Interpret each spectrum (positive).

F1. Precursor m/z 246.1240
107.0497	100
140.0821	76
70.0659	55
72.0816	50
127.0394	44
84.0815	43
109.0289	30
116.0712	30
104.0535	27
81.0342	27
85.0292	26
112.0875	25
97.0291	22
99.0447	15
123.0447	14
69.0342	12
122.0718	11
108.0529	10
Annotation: Best ion formula, uncertain: C13H16N3O2+. RT = 1.2 min.
Annotated peaks: 140.0821 C6H10N3O+; 123.0447 C7H7O2+; 122.0718 C6H8N3+; 116.0712 C5H10NO2+; 112.0875 C5H10N3+; 109.0289 C6H5O2+; 107.0497 C7H7O+; 99.0447 C5H7O2+; 97.0291 C5H5O2+; 85.0292 C4H5O2+; 84.0815 C5H10N+; 81.0342 C5H5O+; 72.0816 C4H10N+; 70.0659 C4H8N+; 69.0342 C4H5O+

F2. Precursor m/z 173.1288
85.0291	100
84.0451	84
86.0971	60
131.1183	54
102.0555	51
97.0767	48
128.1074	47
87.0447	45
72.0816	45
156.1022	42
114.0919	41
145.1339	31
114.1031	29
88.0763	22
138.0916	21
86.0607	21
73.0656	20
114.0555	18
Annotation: Ion C8H17N2O2+, likely [M+H]+ of C8H16N2O2; structure open. RT = 1.2 min.
Annotated peaks: 156.1022 C8H14NO2+ (loss of NH3); 145.1339 C7H17N2O+ (loss of CO); 138.0916 C8H12NO+ (loss of H2O + NH3); 131.1183 C6H15N2O+ (loss of C2H2O); 128.1074 C7H14NO+ (loss of CH3NO); 114.0919 C6H12NO+ (loss of C2H5NO); 114.0555 C5H8NO2+ (loss of C3H9N); 102.0555 C4H8NO2+ (loss of C4H9N); 97.0767 C5H9N2+ (loss of C3H8O2); 88.0763 C4H10NO+ (loss of C4H7NO); 87.0447 C4H7O2+ (loss of C4H10N2); 86.0971 C5H12N+ (loss of C3H5NO2); 86.0607 C4H8NO+ (loss of C4H9NO); 85.0291 C4H5O2+ (loss of C4H12N2); 84.0451 C4H6NO+ (loss of C4H11NO); 73.0656 C4H9O+; 72.0816 C4H10N+

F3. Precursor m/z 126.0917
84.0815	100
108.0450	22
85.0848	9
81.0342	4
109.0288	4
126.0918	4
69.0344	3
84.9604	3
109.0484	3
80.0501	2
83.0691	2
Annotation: The ion is C7H12NO+. Possibly formed in the source. RT = 1.2 min.
Annotated peaks: 126.0918 C7H12NO+ (precursor); 84.0815 C5H10N+ (loss of C2H2O); 81.0342 C5H5O+ (loss of C2H7N)

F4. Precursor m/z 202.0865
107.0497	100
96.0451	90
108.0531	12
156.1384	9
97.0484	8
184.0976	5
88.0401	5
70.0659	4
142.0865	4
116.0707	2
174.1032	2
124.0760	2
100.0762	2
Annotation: Best ion formula, uncertain: C12H12NO2+. RT = 1.2 min.
Annotated peaks: 107.0497 C7H7O+ (loss of C5H5NO); 96.0451 C5H6NO+; 88.0401 C3H6NO2+; 70.0659 C4H8N+

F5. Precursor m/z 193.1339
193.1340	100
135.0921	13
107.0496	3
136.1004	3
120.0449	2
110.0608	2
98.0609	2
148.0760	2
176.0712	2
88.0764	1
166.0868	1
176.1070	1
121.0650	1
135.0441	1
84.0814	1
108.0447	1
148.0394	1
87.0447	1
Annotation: The ion is C11H17N2O+. RT = 1.2 min.
Annotated peaks: 193.1340 C11H17N2O+ (precursor); 176.1070 C11H14NO+ (loss of NH3); 148.0760 C9H10NO+ (loss of C2H7N); 136.1004 C8H12N2+•; 135.0921 C8H11N2+ (loss of C3H6O); 121.0650 C8H9O+ (loss of C3H8N2); 120.0449 C7H6NO+ (loss of C4H11N); 110.0608 C6H8NO+ (loss of C5H9N); 108.0447 C6H6NO+ (loss of C5H11N); 107.0496 C7H7O+ (loss of C4H10N2); 98.0609 C5H8NO+ (loss of C6H9N); 88.0764 C4H10NO+; 84.0814 C5H10N+

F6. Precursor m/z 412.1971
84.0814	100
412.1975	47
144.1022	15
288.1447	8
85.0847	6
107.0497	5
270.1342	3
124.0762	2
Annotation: Best ion formula, uncertain: C20H30NO8+. RT = 1.3 min.
Annotated peaks: 412.1975 C20H30NO8+ (precursor); 288.1447 C13H22NO6+; 144.1022 C7H14NO2+; 107.0497 C7H7O+; 84.0814 C5H10N+

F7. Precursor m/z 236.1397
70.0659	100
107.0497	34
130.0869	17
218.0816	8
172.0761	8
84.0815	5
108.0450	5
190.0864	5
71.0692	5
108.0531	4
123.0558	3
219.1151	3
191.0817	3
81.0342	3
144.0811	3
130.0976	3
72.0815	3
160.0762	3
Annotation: The ion is C12H18N3O2+. RT = 1.3 min.
Annotated peaks: 190.0864 C11H12NO2+ (loss of CH6N2); 172.0761 C11H10NO+ (loss of CH8N2O); 130.0869 C6H12NO2+; 108.0450 C6H6NO+; 107.0497 C7H7O+; 84.0815 C5H10N+; 70.0659 C4H8N+

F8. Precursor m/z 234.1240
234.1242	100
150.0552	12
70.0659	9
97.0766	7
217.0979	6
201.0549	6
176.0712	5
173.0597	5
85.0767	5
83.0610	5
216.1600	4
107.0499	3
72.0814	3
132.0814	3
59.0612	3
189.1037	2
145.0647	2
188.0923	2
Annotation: Best ion formula, uncertain: C12H16N3O2+. RT = 1.3 min.
Annotated peaks: 234.1242 C12H16N3O2+ (precursor); 217.0979 C12H13N2O2+ (loss of NH3); 189.1037 C11H13N2O+ (loss of CH3NO); 176.0712 C10H10NO2+ (loss of C2H6N2); 173.0597 C11H9O2+ (loss of CH7N3); 150.0552 C8H8NO2+ (loss of C4H8N2); 145.0647 C10H9O+ (loss of C2H7N3O); 132.0814 C9H10N+; 107.0499 C7H7O+; 97.0766 C5H9N2+; 85.0767 C4H9N2+; 83.0610 C4H7N2+; 72.0814 C4H10N+; 70.0659 C4H8N+; 59.0612 C2H7N2+

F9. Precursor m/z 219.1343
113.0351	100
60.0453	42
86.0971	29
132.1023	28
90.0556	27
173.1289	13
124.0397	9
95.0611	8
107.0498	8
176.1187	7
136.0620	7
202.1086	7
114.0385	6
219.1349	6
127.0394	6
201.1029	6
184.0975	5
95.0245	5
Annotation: Ion C9H19N2O4+, likely [M+H]+ of C9H18N2O4; structure open. Likely class: Carboxylic acids and derivatives. RT = 1.4 min.
Annotated peaks: 219.1349 C9H19N2O4+ (precursor); 202.1086 C9H16NO4+ (loss of NH3); 184.0975 C9H14NO3+ (loss of H2O + NH3); 173.1289 C8H17N2O2+ (loss of CH2O2); 136.0620 C4H10NO4+ (loss of C5H9N); 132.1023 C6H14NO2+ (loss of C3H5NO2); 127.0394 C6H7O3+ (loss of C3H12N2O); 124.0397 C6H6NO2+ (loss of C3H13NO2); 113.0351 C4H5N2O2+; 107.0498 C7H7O+; 95.0611 C5H7N2+; 95.0245 C4H3N2O+; 90.0556 C3H8NO2+; 86.0971 C5H12N+; 60.0453 C2H6NO+

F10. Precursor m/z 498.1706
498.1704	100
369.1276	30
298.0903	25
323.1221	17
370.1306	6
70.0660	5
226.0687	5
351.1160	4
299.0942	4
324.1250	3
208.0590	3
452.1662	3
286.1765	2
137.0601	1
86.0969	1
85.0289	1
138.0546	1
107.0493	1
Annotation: [M+Na]+ of C19H29N3O11: (anNAM)-Ae, CC(=O)NC1C2OCC(O2)C(O)C1OC(C)C(=O)NC(C)C(=O)NC(CCC(=O)O)C(=O)O, or an isomer much like it. Likely class: Carboxylic acids and derivatives. RT = 1.4 min.
Annotated peaks: 498.1704 C19H29N3NaO11+ (precursor); 452.1662 C18H27N3NaO9+ (loss of CH2O2); 369.1276 C14H22N2NaO8+; 323.1221 C13H20N2NaO6+; 208.0590 C8H11NNaO4+; 137.0601 C8H9O2+; 86.0969 C5H12N+; 70.0660 C4H8N+
Possible structures for C19H29N3O11 [M+Na]+ (probability): (anNAM)-Ae, CC(=O)NC1C2OCC(O2)C(O)C1OC(C)C(=O)NC(C)C(=O)NC(CCC(=O)O)C(=O)O 0.43; other 0.57

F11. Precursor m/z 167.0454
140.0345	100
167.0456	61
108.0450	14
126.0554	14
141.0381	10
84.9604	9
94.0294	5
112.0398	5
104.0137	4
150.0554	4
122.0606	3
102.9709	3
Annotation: Ion C7H7N2O3+, likely [M+H]+ of C7H6N2O3; structure open. Likely class: Pyridines and derivatives. RT = 1.4 min.
Annotated peaks: 167.0456 C7H7N2O3+ (precursor); 140.0345 C6H6NO3+ (loss of HCN); 112.0398 C5H6NO2+ (loss of C2HNO); 108.0450 C6H6NO+ (loss of CHNO2); 94.0294 C5H4NO+ (loss of C2H3NO2)

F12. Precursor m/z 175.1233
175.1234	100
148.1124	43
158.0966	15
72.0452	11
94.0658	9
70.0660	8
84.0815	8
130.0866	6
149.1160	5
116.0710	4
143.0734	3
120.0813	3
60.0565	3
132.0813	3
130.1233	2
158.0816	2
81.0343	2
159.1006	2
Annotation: The ion is C11H15N2+. Possibly formed in the source. RT = 1.4 min.
Annotated peaks: 175.1234 C11H15N2+ (precursor); 158.0966 C11H12N+ (loss of NH3); 148.1124 C10H14N+ (loss of HCN); 132.0813 C9H10N+ (loss of C2H5N); 120.0813 C8H10N+ (loss of C3H5N); 94.0658 C6H8N+ (loss of C5H7N); 84.0815 C5H10N+ (loss of C6H5N); 70.0660 C4H8N+

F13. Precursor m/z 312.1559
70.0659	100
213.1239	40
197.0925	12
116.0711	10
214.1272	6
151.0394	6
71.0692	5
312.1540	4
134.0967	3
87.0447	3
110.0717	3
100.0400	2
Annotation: Ion C14H22N3O5+, likely [M+H]+ of C14H21N3O5; structure open. Likely class: Polypeptides. RT = 1.4 min.
Annotated peaks: 312.1540 C14H22N3O5+ (precursor); 213.1239 C10H17N2O3+ (loss of C4H5NO2); 197.0925 C9H13N2O3+; 151.0394 C8H7O3+; 116.0711 C5H10NO2+; 70.0659 C4H8N+
Possible structures for C14H21N3O5 [M+H]+ (probability): CC(=O)NCC(=O)N1CCCC1C(=O)N1CCCC1C(=O)O (in silico) 0.20; other 0.80

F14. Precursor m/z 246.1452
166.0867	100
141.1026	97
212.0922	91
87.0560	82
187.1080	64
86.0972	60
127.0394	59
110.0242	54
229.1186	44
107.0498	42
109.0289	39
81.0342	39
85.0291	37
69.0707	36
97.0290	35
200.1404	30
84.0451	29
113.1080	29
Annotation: Ion C10H20N3O4+, likely [M+H]+ of C10H19N3O4; structure open. Likely class: Carboxylic acids and derivatives. RT = 1.4 min.
Annotated peaks: 229.1186 C10H17N2O4+ (loss of NH3); 200.1404 C9H18N3O2+ (loss of CH2O2); 187.1080 C8H15N2O3+ (loss of C2H5NO); 166.0867 C9H12NO2+ (loss of CH8N2O2); 141.1026 C7H13N2O+; 127.0394 C6H7O3+; 113.1080 C6H13N2+; 110.0242 C5H4NO2+; 109.0289 C6H5O2+; 107.0498 C7H7O+; 97.0290 C5H5O2+; 87.0560 C3H7N2O+; 86.0972 C5H12N+; 85.0291 C4H5O2+; 84.0451 C4H6NO+; 81.0342 C5H5O+; 69.0707 C5H9+

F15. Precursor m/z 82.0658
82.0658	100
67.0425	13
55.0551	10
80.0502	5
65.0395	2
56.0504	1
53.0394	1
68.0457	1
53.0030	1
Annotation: The ion is C5H8N+. RT = 1.4 min.
Annotated peaks: 82.0658 C5H8N+ (precursor); 65.0395 C5H5+ (loss of NH3); 56.0504 C3H6N+ (loss of C2H2); 55.0551 C4H7+ (loss of HCN); 53.0394 C4H5+ (loss of CH3N)
Possible structures for C5H7N [M+H]+ (probability): 2-Methyl-1H-pyrrole, Cc1ccc[nH]1 0.14; 1-Methylpyrrole, Cn1cccc1 0.06; other 0.80

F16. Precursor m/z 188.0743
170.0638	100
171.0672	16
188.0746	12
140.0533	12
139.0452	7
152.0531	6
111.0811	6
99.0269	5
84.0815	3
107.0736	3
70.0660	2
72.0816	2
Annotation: The ion is C8H14NO2S+. Likely class: Azoles. RT = 1.5 min.
Annotated peaks: 188.0746 C8H14NO2S+ (precursor); 170.0638 C8H12NOS+ (loss of H2O); 152.0531 C8H10NS+ (loss of 2 H2O); 140.0533 C7H10NS+ (loss of CH4O2); 111.0811 C7H11O+ (loss of CH3NOS); 99.0269 C5H7S+ (loss of C3H7NO2)

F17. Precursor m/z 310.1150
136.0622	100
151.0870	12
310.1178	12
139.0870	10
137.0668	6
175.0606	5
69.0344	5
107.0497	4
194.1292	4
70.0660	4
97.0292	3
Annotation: Ion C12H16N5O5+, likely [M+H]+ of C12H15N5O5; structure open. Likely class: Purine nucleosides. RT = 1.5 min.
Annotated peaks: 310.1178 C12H16N5O5+ (precursor); 175.0606 C7H11O5+; 151.0870 C8H11N2O+; 139.0870 C7H11N2O+; 136.0622 C5H6N5+; 69.0344 C4H5O+
Possible structures for C12H15N5O5 [M+H]+ (probability): CC(=O)OCC1OC(n2cnc3c(N)ncnc32)C(O)C1O 0.24; CC(=O)OC1C(O)C(CO)OC1n1cnc2c(N)ncnc21 0.08; CC(=O)OC1C(CO)OC(n2cnc3c(N)ncnc32)C1O 0.06; other 0.62

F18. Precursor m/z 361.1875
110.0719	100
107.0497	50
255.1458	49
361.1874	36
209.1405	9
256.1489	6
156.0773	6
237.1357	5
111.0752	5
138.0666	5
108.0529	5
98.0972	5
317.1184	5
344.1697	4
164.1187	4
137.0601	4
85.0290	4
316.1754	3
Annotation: Ion C18H25N4O4+, likely [M+H]+ of C18H24N4O4; structure open. Likely class: Carboxylic acids and derivatives. RT = 1.5 min.
Annotated peaks: 361.1874 C18H25N4O4+ (precursor); 255.1458 C11H19N4O3+; 237.1357 C11H17N4O2+; 209.1405 C10H17N4O+; 164.1187 C9H14N3+; 156.0773 C6H10N3O2+; 138.0666 C6H8N3O+; 137.0601 C8H9O2+; 110.0719 C5H8N3+; 107.0497 C7H7O+; 98.0972 C6H12N+

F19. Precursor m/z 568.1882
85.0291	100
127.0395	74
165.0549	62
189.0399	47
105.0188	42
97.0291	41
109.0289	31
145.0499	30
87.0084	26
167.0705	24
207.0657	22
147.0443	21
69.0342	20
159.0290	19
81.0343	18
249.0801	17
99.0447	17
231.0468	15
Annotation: Ion C22H34NO16+, likely [M+NH4]+ of C22H30O16; structure open. Likely class: Organooxygen compounds. RT = 1.6 min.
Annotated peaks: 249.0801 C16H11NO2+•; 207.0657 C11H11O4+; 189.0399 C7H9O6+; 167.0705 C9H11O3+; 165.0549 C9H9O3+; 159.0290 C6H7O5+; 147.0443 C9H7O2+; 145.0499 C6H9O4+; 127.0395 C6H7O3+; 109.0289 C6H5O2+; 105.0188 C3H5O4+; 99.0447 C5H7O2+; 97.0291 C5H5O2+; 87.0084 C3H3O3+; 85.0291 C4H5O2+; 81.0343 C5H5O+; 69.0342 C4H5O+

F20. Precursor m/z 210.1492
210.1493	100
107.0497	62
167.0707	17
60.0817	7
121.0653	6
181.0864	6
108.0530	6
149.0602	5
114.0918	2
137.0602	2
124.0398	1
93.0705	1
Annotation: The ion is C12H20NO2+. RT = 1.6 min.
Annotated peaks: 210.1493 C12H20NO2+ (precursor); 121.0653 C8H9O+ (loss of C4H11NO); 107.0497 C7H7O+; 60.0817 C3H10N+

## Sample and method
Organism: Cyrtopodium glutiniferum
MS platform: Q Exactive Plus
Preparation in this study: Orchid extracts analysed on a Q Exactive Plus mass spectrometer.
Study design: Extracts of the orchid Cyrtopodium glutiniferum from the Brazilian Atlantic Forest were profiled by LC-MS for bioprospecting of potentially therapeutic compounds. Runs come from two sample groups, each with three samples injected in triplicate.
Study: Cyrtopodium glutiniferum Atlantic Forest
